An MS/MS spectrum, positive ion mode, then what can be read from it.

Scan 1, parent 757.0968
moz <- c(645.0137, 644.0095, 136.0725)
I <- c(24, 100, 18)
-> Best formula C25H21FN8O19 as [M+H]+; not identified further. RT = 1.3 min

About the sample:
Source given for the study: Marine Sediment
Instrument: impact
Extract: 50% methanol
Material: marine reef sediment
Method: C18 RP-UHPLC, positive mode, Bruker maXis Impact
Data set: SEED Sediment Samples Dec 2018
